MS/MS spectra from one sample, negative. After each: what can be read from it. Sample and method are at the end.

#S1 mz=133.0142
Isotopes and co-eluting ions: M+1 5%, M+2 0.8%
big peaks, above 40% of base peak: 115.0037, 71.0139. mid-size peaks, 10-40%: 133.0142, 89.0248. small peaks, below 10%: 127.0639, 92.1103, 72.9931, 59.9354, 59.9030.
Ion formula C4H5O5-; adduct and structure open. Class: Hydroxy acids and derivatives. It comes off at 9.9 min. CE 40.
Peak assignments: 71.0139 = C3H3O2- (loss of CH2O3) | 72.9931 = C2HO3- (loss of C2H4O2) | 89.0248 = C3H5O3- (loss of CO2) | 115.0037 = C4H3O4- (loss of H2O) | 133.0142 = C4H5O5- (precursor)

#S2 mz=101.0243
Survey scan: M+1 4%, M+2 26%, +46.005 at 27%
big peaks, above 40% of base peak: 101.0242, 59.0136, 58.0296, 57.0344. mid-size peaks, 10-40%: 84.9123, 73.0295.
Likely formula C4H6O3 ([M-H]-, ion C4H5O3-). It comes off at 20.5 min. CE 40.
Candidates for C4H6O3 [M-H]-, with the chance of each: 2-Oxobutyric acid, CCC(=O)C(=O)O: 0.36 | Methylmalonic acid semialdehyde, CC(C=O)C(=O)O: 0.06 | Methyl pyruvate, COC(=O)C(C)=O: 0.05 | 3-hydroxybut-2-enoic acid, CC(O)=CC(=O)O: 0.04 | 1-hydroxybutane-2,3-dione, CC(=O)C(=O)CO (in silico): 0.03 | other: 0.46
Peak assignments: 57.0344 = C3H5O- (loss of CO2) | 59.0136 = C2H3O2- (loss of C2H2O) | 73.0295 = C3H5O2- (loss of CO) | 101.0242 = C4H5O3- (precursor)

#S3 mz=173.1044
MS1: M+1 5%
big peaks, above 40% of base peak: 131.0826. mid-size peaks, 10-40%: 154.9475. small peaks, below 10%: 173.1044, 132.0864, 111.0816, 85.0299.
Arginine, NC(N)=NCCCC(N)C(=O)O; C6H14N4O2, [M-H]-. No standard was run. Class: Carboxylic acids and derivatives. It comes off at 17.0 min. CE 40.
Candidates for C6H14N4O2 [M-H]-, with the chance of each: Arginine, NC(N)=NCCCC(N)C(=O)O: 0.91 | other: 0.09
Peak assignments: 85.0299 = C4H5O2- (loss of C2H8N4) | 131.0826 = C5H11N2O2- (loss of CH2N2) | 173.1044 = C6H13N4O2- (precursor)

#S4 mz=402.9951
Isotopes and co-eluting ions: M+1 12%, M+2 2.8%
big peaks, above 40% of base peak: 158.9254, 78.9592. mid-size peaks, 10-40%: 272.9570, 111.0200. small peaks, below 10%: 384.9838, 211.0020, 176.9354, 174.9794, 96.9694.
Neutral formula C9H14N2O12P2 ([M-H]-); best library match Uridine 5'-diphosphate, SMILES O=c1ccn(C2OC(COP(=O)(O)OP(=O)(O)O)C(O)C2O)c(=O)[nH]1. Belongs to Pyrimidine nucleotides. It comes off at 13.2 min. CE 40.
Peak assignments: 78.9592 = O3P- metaphosphate | 96.9694 = H2O4P- dihydrogen phosphate | 111.0200 = C4H3N2O2- from *n1ccc(=O)[nH]c1=O | 174.9794 = C5H4O5P- | 211.0020 = C5H8O7P- | 272.9570 = C5H7O9P2- | 384.9838 = C9H11N2O11P2- (loss of H2O)

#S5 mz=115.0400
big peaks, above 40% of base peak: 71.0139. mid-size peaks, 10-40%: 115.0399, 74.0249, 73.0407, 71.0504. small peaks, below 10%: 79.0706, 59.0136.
Likely formula C5H8O3 ([M-H]-, ion C5H7O3-). It comes off at 10.0 min. CE 40.
Candidates for C5H8O3 [M-H]-, with the chance of each: Hydroxyethyl acrylate, C=CC(=O)OCCO: 0.30 | 3-ethenoxypropanoic acid, C=COCCC(=O)O: 0.09 | 5-oxopentanoate, O=CCCCC(=O)O: 0.04 | other: 0.57
Peak assignments: 59.0136 = C2H3O2- (loss of C3H4O) | 71.0139 = C3H3O2- (loss of C2H4O) | 71.0504 = C4H7O- (loss of CO2) | 115.0399 = C5H7O3- (precursor)

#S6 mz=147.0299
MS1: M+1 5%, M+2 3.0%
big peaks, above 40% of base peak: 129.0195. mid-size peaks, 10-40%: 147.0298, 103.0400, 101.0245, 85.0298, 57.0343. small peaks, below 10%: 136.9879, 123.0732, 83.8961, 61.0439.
[M-H]-, C5H8O5, OC(=O)CCC(O)C(=O)O, 2-Hydroxyglutaric acid [level 2] Ambiguous: 3-Hydroxyglutaric acid (O=C(O)CC(O)CC(=O)O) fits too. Belongs to Hydroxy acids and derivatives. It comes off at 9.6 min. CE 40.
Peak assignments: 57.0343 = C3H5O- (loss of C2H2O4) | 85.0298 = C4H5O2- (loss of CH2O3) | 101.0245 = C4H5O3- (loss of CH2O2) | 103.0400 = C4H7O3- (loss of CO2) | 129.0195 = C5H5O4- (loss of H2O) | 147.0298 = C5H7O5- (precursor)

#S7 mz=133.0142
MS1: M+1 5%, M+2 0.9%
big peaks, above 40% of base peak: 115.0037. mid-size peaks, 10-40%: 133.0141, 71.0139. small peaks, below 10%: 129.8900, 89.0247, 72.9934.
Ion formula C4H5O5-; adduct and structure open. Class: Hydroxy acids and derivatives. It comes off at 10.3 min. CE 40.
Peak assignments: 71.0139 = C3H3O2- (loss of CH2O3) | 72.9934 = C2HO3- (loss of C2H4O2) | 115.0037 = C4H3O4- (loss of H2O) | 133.0141 = C4H5O5- (precursor)

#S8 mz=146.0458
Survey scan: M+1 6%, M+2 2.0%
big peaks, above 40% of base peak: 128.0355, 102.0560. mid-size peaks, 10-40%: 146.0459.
Ion formula C5H8NO4-; adduct and structure open. It comes off at 10.4 min. CE 40.
Peak assignments: 102.0560 = C4H8NO2- (loss of CO2) | 128.0355 = C5H6NO3- (loss of H2O) | 146.0459 = C5H8NO4- (precursor)

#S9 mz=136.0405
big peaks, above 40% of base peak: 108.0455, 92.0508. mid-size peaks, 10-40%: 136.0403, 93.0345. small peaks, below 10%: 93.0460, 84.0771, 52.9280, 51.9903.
Likely formula C7H7NO2 ([M-H]-, ion C7H6NO2-). It comes off at 12.5 min. CE 40.
Candidates for C7H7NO2 [M-H]-, with the chance of each: 2-Aminobenzoic acid, Nc1ccccc1C(=O)O: 0.05 | N-hydroxy-N-phenylformamide, O=CN(O)c1ccccc1: 0.03 | 4-aminobenzoic acid, Nc1ccc(C(=O)O)cc1: 0.03 | other: 0.89
Peak assignments: 92.0508 = C6H6N- (loss of CO2) | 93.0345 = C6H5O- (loss of HNCO) | 108.0455 = C6H6NO- (loss of CO) | 136.0403 = C7H6NO2- (precursor)

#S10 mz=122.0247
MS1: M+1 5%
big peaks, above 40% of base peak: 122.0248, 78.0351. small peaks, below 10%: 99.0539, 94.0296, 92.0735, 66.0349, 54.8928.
Not annotated. It comes off at 21.7 min. CE 40.

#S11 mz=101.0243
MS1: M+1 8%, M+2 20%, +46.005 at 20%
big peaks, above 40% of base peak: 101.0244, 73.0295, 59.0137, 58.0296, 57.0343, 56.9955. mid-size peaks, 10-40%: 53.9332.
Likely formula C4H6O3 ([M-H]-, ion C4H5O3-). It comes off at 21.9 min. CE 40.
Peak assignments: 57.0343 = C3H5O- (loss of CO2) | 59.0137 = C2H3O2- (loss of C2H2O) | 73.0295 = C3H5O2- (loss of CO) | 101.0244 = C4H5O3- (precursor)

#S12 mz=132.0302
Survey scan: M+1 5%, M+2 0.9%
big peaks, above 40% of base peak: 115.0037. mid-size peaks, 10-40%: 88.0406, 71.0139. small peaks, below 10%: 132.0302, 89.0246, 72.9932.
Aspartic acid, NC(CC(=O)O)C(=O)O; C4H7NO4, [M-H]-. No standard was run. Class: Carboxylic acids and derivatives. It comes off at 10.4 min. CE 40.
Candidates for C4H7NO4 [M-H]-, with the chance of each: Aspartic acid, NC(CC(=O)O)C(=O)O: 0.95 | other: 0.05
Peak assignments: 71.0139 = C3H3O2- (loss of CH3NO2) | 72.9932 = C2HO3- (loss of C2H5NO) | 88.0406 = C3H6NO2- (loss of CO2) | 89.0246 = C3H5O3- (loss of HNCO) | 115.0037 = C4H3O4- (loss of NH3) | 132.0302 = C4H6NO4- (precursor)

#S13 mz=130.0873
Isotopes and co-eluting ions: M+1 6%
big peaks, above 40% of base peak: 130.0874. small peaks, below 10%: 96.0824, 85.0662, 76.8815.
Ion formula C6H12NO2-; adduct and structure open. It comes off at 20.6 min. CE 40.
Peak assignments: 85.0662 = C5H9O- (loss of CH3NO) | 130.0874 = C6H12NO2- (precursor)

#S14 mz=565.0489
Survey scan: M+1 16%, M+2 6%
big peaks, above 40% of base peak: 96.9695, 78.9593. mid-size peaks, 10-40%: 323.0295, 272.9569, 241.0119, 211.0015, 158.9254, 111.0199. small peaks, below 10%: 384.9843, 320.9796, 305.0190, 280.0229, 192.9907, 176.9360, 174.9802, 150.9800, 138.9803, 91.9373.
[M-H]- of Uridine diphosphate glucose (C15H24N2O17P2); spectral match. O=c1ccn(C2OC(COP(=O)(O)OP(=O)(O)OC3OC(CO)C(O)C(O)C3O)C(O)C2O)c(=O)[nH]1 Stereochemistry is not determined. Class: Nucleosides, nucleotides, and analogues / Pyrimidine nucleotides. It comes off at 11.2 min. CE 40.
Peak assignments: 78.9593 = O3P- | 96.9695 = H2O4P- | 111.0199 = C4H3N2O2- | 138.9803 = C2H4O5P- | 150.9800 = C3H4O5P- | 174.9802 = C5H4O5P- | 192.9907 = C5H6O6P- | 211.0015 = C5H8O7P- | 241.0119 = C6H10O8P- | 272.9569 = C5H7O9P2- | 280.0229 = C8H11NO8P- | 305.0190 = C7H15O9P2- | 323.0295 = C7H17O10P2- | 384.9843 = C9H11N2O11P2-

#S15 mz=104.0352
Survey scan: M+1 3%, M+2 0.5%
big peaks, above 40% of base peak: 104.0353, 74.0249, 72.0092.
Likely formula C3H7NO3 ([M-H]-, ion C3H6NO3-). It comes off at 10.8 min. CE 40.
Candidates for C3H7NO3 [M-H]-, with the chance of each: SERINE, NC(CO)C(=O)O: 0.48 | 2,3-dihydroxypropanamide, NC(=O)C(O)CO: 0.12 | other: 0.40
Peak assignments: 72.0092 = C2H2NO2- (loss of CH4O) | 74.0249 = C2H4NO2- (loss of CH2O) | 104.0353 = C3H6NO3- (precursor)

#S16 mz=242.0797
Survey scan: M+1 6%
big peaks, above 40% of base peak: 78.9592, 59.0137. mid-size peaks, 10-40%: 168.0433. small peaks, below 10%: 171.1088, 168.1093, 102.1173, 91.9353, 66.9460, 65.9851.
Ion formula C7H17NO6P-; adduct and structure open. It comes off at 18.1 min. CE 40.
Peak assignments: 59.0137 = C2H3O2- | 78.9592 = O3P- | 168.0433 = C4H11NO4P- (loss of C3H6O2)

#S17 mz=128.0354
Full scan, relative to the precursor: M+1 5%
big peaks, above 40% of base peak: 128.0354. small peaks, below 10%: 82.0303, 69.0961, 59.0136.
Ion formula C5H6NO3-; adduct and structure open. It comes off at 11.9 min. CE 40.
Peak assignments: 59.0136 = C2H3O2- (loss of C3H3NO) | 82.0303 = C4H4NO- (loss of CH2O2) | 128.0354 = C5H6NO3- (precursor)

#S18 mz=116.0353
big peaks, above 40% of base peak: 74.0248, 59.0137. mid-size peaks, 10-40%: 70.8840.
Likely formula C4H7NO3 ([M-H]-, ion C4H6NO3-). It comes off at 21.2 min. CE 40.
Candidates for C4H7NO3 [M-H]-, with the chance of each: [(2E)-2-hydroxyiminoethyl] acetate, CC(=O)OCC=NO: 0.28 | other: 0.72
Peak assignments: 59.0137 = C2H3O2- (loss of C2H3NO) | 74.0248 = C2H4NO2- (loss of C2H2O)

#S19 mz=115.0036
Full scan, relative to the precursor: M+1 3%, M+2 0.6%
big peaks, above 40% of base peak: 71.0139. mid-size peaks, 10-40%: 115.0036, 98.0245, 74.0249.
Likely formula C4H4O4 ([M-H]-, ion C4H3O4-). It comes off at 9.9 min. CE 40.
Candidates for C4H4O4 [M-H]-, with the chance of each: Fumaric acid, O=C(O)C=CC(=O)O: 0.45 | 3-hydroxy-4-oxobut-2-enoic acid, O=CC(O)=CC(=O)O: 0.06 | 2-methyl-3-oxooxirane-2-carboxylic acid, CC1(C(=O)O)OC1=O: 0.05 | other: 0.44
Peak assignments: 71.0139 = C3H3O2- (loss of CO2) | 115.0036 = C4H3O4- (precursor)

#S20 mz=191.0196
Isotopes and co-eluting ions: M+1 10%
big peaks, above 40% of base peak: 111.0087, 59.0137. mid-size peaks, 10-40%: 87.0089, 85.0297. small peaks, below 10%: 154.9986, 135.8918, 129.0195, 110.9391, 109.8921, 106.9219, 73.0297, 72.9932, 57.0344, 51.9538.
Likely formula C6H8O7 ([M-H]-, ion C6H7O7-). It comes off at 14.9 min. CE 40.
Candidates for C6H8O7 [M-H]-, with the chance of each: Citric acid, O=C(O)CC(O)(CC(=O)O)C(=O)O: 0.22 | Isocitric acid, O=C(O)CC(C(=O)O)C(O)C(=O)O: 0.08 | 2,3,4,5-tetrahydroxy-6-oxohex-2-enoic acid, O=CC(O)C(O)C(O)=C(O)C(=O)O: 0.07 | other: 0.63
Peak assignments: 57.0344 = C3H5O- | 59.0137 = C2H3O2- | 72.9932 = C2HO3- | 73.0297 = C3H5O2- | 85.0297 = C4H5O2- | 87.0089 = C3H3O3- | 111.0087 = C5H3O3- (loss of CH4O4) | 129.0195 = C5H5O4- (loss of CH2O3)

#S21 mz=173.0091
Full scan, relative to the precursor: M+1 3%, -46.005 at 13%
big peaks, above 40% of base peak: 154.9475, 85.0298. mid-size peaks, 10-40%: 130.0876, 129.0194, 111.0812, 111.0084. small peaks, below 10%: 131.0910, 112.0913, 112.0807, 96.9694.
Ion formula C6H5O6-; adduct and structure open. Class: Carboxylic acids and derivatives. It comes off at 20.4 min. CE 40.
Peak assignments: 85.0298 = C4H5O2- (loss of C2O4) | 111.0084 = C5H3O3- (loss of CH2O3) | 129.0194 = C5H5O4- (loss of CO2)

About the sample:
Organism: Mus musculus
Acquired on: Thermo Q Exactive Orbitrap
Sample: material: T cells; extract: 80% methanol; chromatography: HILIC; XBridge Amide (100 x 4.6mm,3.5um)
Accession: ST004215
